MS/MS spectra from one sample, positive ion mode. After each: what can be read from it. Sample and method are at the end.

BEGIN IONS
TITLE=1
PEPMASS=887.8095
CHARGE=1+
265.253 12
341.307 14
537.524 47 C35H69O3+
538.527 68
575.504 18
577.516 23
588.545 18
590.560 45
602.522 21
603.534 324 C39H71O4+
604.542 13
605.550 464 C39H73O4+
607.564 68 C39H75O4+
613.555 29 C41H73O3+
614.485 17
614.556 45
627.529 14
628.537 18
631.566 38 C41H75O4+
869.791 36
870.802 68 C57H106O5+•
887.808 999 precursor
END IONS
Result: C57H107O6+; most likely C57H106O6 as [M+H]+. No structure assigned. Class: Glycerolipids. Eluted at 656 s.

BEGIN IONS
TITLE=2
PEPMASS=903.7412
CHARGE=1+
265.253 17
339.290 11
576.508 12
599.500 22
601.518 127
602.522 256
603.533 576
604.538 999
605.547 146 C37H74NaO4+
606.551 213
629.551 11
630.552 20
868.774 10
886.793 102
900.945 14
END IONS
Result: Ion formula probably C57H100NaO6+. Eluted at 697 s.

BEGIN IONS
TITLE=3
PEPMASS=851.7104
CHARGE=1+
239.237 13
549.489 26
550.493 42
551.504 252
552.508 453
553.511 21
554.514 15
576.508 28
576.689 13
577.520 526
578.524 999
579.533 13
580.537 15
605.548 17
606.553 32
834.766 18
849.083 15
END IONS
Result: Ion formula probably C53H96NaO6+. Eluted at 709 s.

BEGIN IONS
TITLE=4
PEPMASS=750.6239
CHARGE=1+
149.134 10
449.334 9
451.275 10
451.340 112
451.374 45
453.358 118 C27H49O5+
453.381 19
477.360 190 C29H49O5+
478.985 11
479.374 38 C29H51O5+
505.392 9 C31H53O5+
549.488 18 C35H65O4+
575.504 165 C37H67O4+ (C8H17NO3 lost)
577.520 43 C37H69O4+ (C8H15NO3 lost)
591.500 16 C37H67O5+ (C8H17NO2 lost)
601.526 20
603.540 103 C42H69NO+•
617.511 12 C39H69O5+ (C6H15NO2 lost)
733.543 11
733.600 38 C45H81O7+ (NH3 lost)
748.210 13
750.624 999 precursor
END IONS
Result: The ion is C45H84NO7+. Class: Glycerolipids. Eluted at 791 s.

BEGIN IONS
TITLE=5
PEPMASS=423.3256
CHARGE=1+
81.073 256
93.072 52
95.086 65 C7H11+
119.088 51
121.102 59
123.120 89
135.118 68 C10H15+
137.133 65 C10H17+
149.133 84 C11H17+
165.092 999 C10H13O2+
191.110 73
203.110 78
203.179 107 C15H23+
205.124 279 C13H17O2+
205.197 67 C15H25+
217.121 56
219.143 58
231.137 155
273.182 91
285.186 51 C19H25O2+ (C10H18 lost)
367.272 68
423.327 945 precursor
END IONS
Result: The ion is C29H43O2+. Class: Prenol lipids. Eluted at 655 s.
Possible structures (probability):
- Vatiquinone, CC(C)=CCCC(C)=CCCC(C)=CCCC(C)(O)CCC1=C(C)C(=O)C(C)=C(C)C1=O as [M+H-H2O]+ (0.30)
- CC(C)=CCCC(C)=CC=CC(C)=CCCC1(C)CCc2c(C)c(O)c(C)c(C)c2O1 as [M+H]+ (0.10)
- something else (0.60)

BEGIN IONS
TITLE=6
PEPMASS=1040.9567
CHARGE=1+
263.237 5
599.503 171 C39H67O4+
601.520 18 C39H69O4+
627.535 33 C41H71O4+
655.569 10
691.661 30 C45H87O4+
715.667 6
717.679 29 C47H89O4+
719.695 13 C47H91O4+
739.661 10
739.693 5
741.677 33 C49H89O4+
743.693 315 C49H91O4+
745.709 26 C49H93O4+
767.693 24 C51H91O4+
920.730 9
1005.927 9
1023.931 137 C67H123O6+ (NH3 lost)
1040.961 999 precursor
END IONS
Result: C67H126NO6+; most likely C67H122O6 as [M+NH4]+. No structure assigned. Class: Glycerolipids. Eluted at 702 s.

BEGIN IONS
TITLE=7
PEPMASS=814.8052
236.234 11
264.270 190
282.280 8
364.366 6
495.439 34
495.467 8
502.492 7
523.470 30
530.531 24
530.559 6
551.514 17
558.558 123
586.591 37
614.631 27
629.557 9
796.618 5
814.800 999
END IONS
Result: Not annotated. Eluted at 598 s.

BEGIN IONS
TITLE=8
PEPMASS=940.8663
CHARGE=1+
565.559 258
577.518 78 C37H69O4+
591.570 919 C39H75O3+
593.588 999 C39H77O3+
599.506 105 C39H67O4+
601.516 443 C39H69O4+
611.541 106 C41H71O3+
619.603 545 C41H79O3+
625.523 103
627.527 110 C40H69NO4+•
639.574 321 C43H75O3+
641.588 465 C43H77O3+
653.550 250
655.562 211
657.571 159 C42H75NO4+•
658.511 74
667.614 154
681.579 72
922.726 80
922.758 128
922.784 101
923.846 931 C61H111O5+ (NH3 lost)
END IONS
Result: The ion is C61H114NO5+. Class: Glycerolipids. Eluted at 669 s.

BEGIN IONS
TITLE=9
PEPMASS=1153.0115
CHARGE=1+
261.222 33 C18H29O+
549.488 15
571.472 27
573.488 141
575.503 320
577.519 143
597.488 105
599.503 452
601.519 405
603.534 77
835.717 22
837.731 28
851.711 16
853.728 562 C55H97O6+
855.743 730 C55H99O6+
857.758 24
861.729 26
879.743 683 C57H99O6+
881.758 118 C57H101O6+
1135.981 182 C73H131O8+ (NH3 lost)
1149.347 23
1153.009 999 precursor
END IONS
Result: C73H134NO8+; most likely C73H130O8 as [M+NH4]+. No structure assigned. Class: Glycerolipids. Eluted at 659 s.

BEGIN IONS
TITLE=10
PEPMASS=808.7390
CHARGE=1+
184.071 42
262.257 89
263.257 28
264.271 65
491.373 38
507.443 27 C32H59O4+
509.455 185 C32H61O4+
510.462 27
526.496 48
528.510 75
535.472 122 C34H63O4+
537.490 53 C34H65O4+
537.508 39
549.490 176 C35H65O4+
551.503 42 C35H67O4+
563.501 195 C36H67O4+
577.521 68 C37H69O4+
591.528 52
601.517 33
655.568 42
791.579 112
808.744 999 precursor
END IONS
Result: Lipid: TG 47:1 (C50H94O6, [M+NH4]+). Eluted at 706 s.

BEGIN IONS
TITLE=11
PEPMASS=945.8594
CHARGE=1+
59.065 26
575.499 13 C32H67N2O6+
576.508 24
601.519 69
602.524 124
603.534 17
604.536 31
617.551 29
618.553 55
620.568 11
629.554 17 C41H73O4+
630.555 28
631.566 17
632.571 37
645.582 116
646.585 217
647.600 76 C42H79O4+
648.600 154
658.581 14 C42H76NO4+
672.600 21
928.840 44 C59H110NO6+ (NH3 lost)
945.866 999 precursor
END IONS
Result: The ion is C59H113N2O6+. This ion alone may not settle the call. Eluted at 657 s.

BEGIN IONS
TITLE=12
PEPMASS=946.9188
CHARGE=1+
561.525 64 C37H69O3+
575.503 150
577.521 32
599.504 79
601.520 110
603.537 109
625.524 35
645.615 90 C43H81O3+
647.493 36
647.636 583 C43H83O3+
649.519 61
649.650 959 C43H85O3+
659.597 31
673.649 624 C45H85O3+
675.665 53 C45H87O3+
687.633 40
771.612 37
895.741 29
911.732 29
929.740 43
929.894 137 C61H117O5+ (NH3 lost)
946.913 999 precursor
END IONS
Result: Ion formula probably C61H120NO5+. Eluted at 704 s.

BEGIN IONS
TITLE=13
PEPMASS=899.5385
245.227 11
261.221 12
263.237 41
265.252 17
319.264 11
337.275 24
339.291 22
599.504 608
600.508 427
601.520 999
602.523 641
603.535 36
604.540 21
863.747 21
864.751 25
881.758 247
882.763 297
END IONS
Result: Unassigned. Eluted at 614 s.

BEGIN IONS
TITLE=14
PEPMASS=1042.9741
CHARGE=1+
547.473 9
575.504 189 C37H67O4+
577.519 29 C37H69O4+
601.518 16
603.535 348 C39H71O4+
605.548 12
629.550 13
631.566 68 C41H75O4+
659.597 11
687.630 13
713.646 13
715.662 73 C47H87O4+
717.672 32
741.677 55 C49H89O4+
743.693 623 C49H91O4+
745.707 216 C49H93O4+
769.708 200 C51H93O4+
771.723 56 C51H95O4+
797.738 14
1025.949 86 C67H125O6+ (NH3 lost)
1039.661 20
1042.974 999 precursor
END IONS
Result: Ion formula probably C67H128NO6+. Eluted at 705 s.

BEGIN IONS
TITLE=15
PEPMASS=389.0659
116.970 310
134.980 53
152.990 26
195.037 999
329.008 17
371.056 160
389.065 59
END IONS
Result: No annotation. Eluted at 777 s.

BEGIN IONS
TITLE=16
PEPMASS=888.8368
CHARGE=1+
537.528 71 C35H69O3+
563.543 47 C37H71O3+
575.506 74 C37H67O4+
577.520 194 C37H69O4+
578.520 52
580.540 49
587.543 110 C39H71O3+
589.484 104
589.557 958 C39H73O3+
591.569 999 C39H75O3+
601.519 412
602.526 42
603.531 182
608.572 51
615.501 258
615.569 121 C41H75O3+
629.551 49
870.740 53
871.741 142
871.811 155 C57H107O5+ (NH3 lost)
871.839 48
881.768 49
END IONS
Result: Ion formula probably C57H110NO5+. Eluted at 663 s.

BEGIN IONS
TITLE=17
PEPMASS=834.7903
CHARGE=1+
263.256 12
406.368 12
535.508 134 C35H67O3+
537.481 12
537.524 936 C35H69O3+
547.477 10
549.480 55
551.500 21
551.793 14
559.748 18
561.416 21
561.522 999 C37H69O3+
563.537 132
575.500 285
577.517 224
589.473 11
589.556 97
817.705 44
817.769 126
832.112 17
834.786 783 precursor
END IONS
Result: C53H100O5, [M+NH4]+: TG O-50:2 or an isomer (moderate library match). Compound class: ether triacylglycerol. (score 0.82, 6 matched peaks). Eluted at 653 s.

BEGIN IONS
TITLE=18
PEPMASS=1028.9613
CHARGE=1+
561.489 19
575.504 33 C37H67O4+
589.520 12
601.519 240 C39H69O4+
603.534 31 C39H71O4+
615.534 14 C40H71O4+
617.552 17 C40H73O4+
629.550 50 C41H73O4+
701.644 34 C46H85O4+
703.659 13 C46H87O4+
713.648 10
715.659 31 C47H87O4+
717.675 11
727.660 13 C48H87O4+
729.677 286 C48H89O4+
731.691 309 C48H91O4+
741.679 12
755.692 38 C50H91O4+
769.708 24 C51H93O4+
1011.933 54 C66H123O6+ (NH3 lost)
1025.694 12
1028.959 999 precursor
END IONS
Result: C66H126NO6+; most likely C66H122O6 as [M+NH4]+. No structure assigned. Class: Glycerolipids. Eluted at 700 s.

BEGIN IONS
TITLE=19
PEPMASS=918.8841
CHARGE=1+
561.525 49 C37H69O3+
575.503 155
589.554 83 C39H73O3+
591.572 51 C39H75O3+
599.498 37
601.519 309
602.517 35
603.533 407
604.544 31
605.551 60 C39H73O4+
617.548 42
617.585 101 C41H77O3+
618.558 29
619.600 928 C41H79O3+
621.520 31
621.618 999 C41H81O3+
631.561 29
645.617 512 C43H81O3+
647.635 66 C43H83O3+
673.648 48 C45H85O3+
883.772 32
901.858 99 C59H113O5+ (NH3 lost)
END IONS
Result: Ion formula probably C59H116NO5+. Eluted at 687 s.

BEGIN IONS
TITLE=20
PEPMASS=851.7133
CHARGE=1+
265.252 17
549.489 36
550.488 40
551.501 242 C33H68NaO4+
552.507 429
553.508 16
554.505 16
569.455 19
571.476 23
575.504 30
576.517 18
577.520 486
578.523 999
579.546 29
580.545 22
595.468 23
605.550 34
606.554 34
833.704 25
834.774 18
849.088 25
851.705 210 precursor
END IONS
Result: Ion formula probably C53H96NaO6+. Eluted at 658 s.

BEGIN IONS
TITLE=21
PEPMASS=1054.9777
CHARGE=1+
195.037 17
559.469 8
573.485 13
575.504 36
577.512 8
587.504 17 C38H67O4+
599.502 93 C39H67O4+
601.518 86 C39H69O4+
603.536 57 C39H71O4+
615.544 8
627.543 9
631.568 11
741.681 12 C49H89O4+
743.692 102 C49H91O4+
745.705 43 C49H93O4+
755.689 86 C50H91O4+
757.708 297 C50H93O4+
759.721 10
769.704 54 C51H93O4+
783.727 11
1037.947 87 C68H125O6+ (NH3 lost)
1054.975 999 precursor
END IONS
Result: C68H128NO6+; most likely C68H124O6 as [M+NH4]+. No structure assigned. Class: Glycerolipids. Eluted at 705 s.

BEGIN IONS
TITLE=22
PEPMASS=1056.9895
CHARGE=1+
263.238 7
561.490 34
563.506 7
575.504 74
589.521 43 C38H69O4+
601.518 71 C39H69O4+
603.536 55 C39H71O4+
617.554 7
629.550 9 C41H73O4+
673.616 8 C44H81O4+
685.612 8 C45H81O4+
705.677 12 C46H89O4+
755.688 10 C50H91O4+
757.708 188 C50H93O4+
759.725 199 C50H95O4+
769.705 33 C51H93O4+
771.724 16 C51H95O4+
783.725 80 C52H95O4+
785.737 14 C52H97O4+
797.737 46 C53H97O4+
1039.958 55 C68H127O6+ (NH3 lost)
1056.991 999 precursor
END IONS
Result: Ion formula probably C68H130NO6+. Eluted at 717 s.

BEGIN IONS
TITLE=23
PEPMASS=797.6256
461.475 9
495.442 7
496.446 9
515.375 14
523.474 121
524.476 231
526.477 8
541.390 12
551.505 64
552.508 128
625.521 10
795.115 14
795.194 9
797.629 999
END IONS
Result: Unassigned. Eluted at 710 s.

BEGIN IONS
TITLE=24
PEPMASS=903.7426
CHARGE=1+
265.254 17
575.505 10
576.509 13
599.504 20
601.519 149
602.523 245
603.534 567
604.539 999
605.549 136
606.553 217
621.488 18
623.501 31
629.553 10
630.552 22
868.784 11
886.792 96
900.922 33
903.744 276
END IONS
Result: Ion formula probably C57H100NaO6+. Eluted at 722 s.

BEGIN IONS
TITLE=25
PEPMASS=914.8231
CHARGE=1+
263.240 11
565.518 17 C36H69O4+
577.534 7
589.514 10
591.538 18 C38H71O4+
593.545 23
599.503 72 C39H67O4+
601.520 198 C39H69O4+
603.526 17
603.549 9
613.522 18 C40H69O4+
615.534 215 C40H71O4+
617.549 286 C40H73O4+
627.532 35 C41H71O4+
641.542 15
641.568 7
879.782 12 C58H103O5+ (H2O + NH3 lost)
897.784 83
907.739 7
907.774 22
911.904 12
914.816 999 precursor
END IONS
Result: The ion is C58H108NO6+. Class: Glycerolipids. Eluted at 649 s.

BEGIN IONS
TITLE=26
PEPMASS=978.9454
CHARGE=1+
523.468 15
537.491 19
551.500 78
565.515 31
565.537 26
579.531 130
593.557 25
607.569 43 C39H75O4+
629.535 28
649.624 22
677.645 230 C44H85O4+
679.566 16
691.663 35 C45H87O4+
705.677 316 C46H89O4+
719.691 43 C47H91O4+
733.718 48
761.745 17
954.762 20
954.858 17
954.912 14
961.809 25
978.942 999 precursor
END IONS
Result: Lipid: TG 59:0 (C62H120O6, [M+NH4]+). Eluted at 717 s.

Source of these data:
Species named by the depositors: Homo sapiens/Rattus norvegicus
Method: QTOF positive mode
Dataset: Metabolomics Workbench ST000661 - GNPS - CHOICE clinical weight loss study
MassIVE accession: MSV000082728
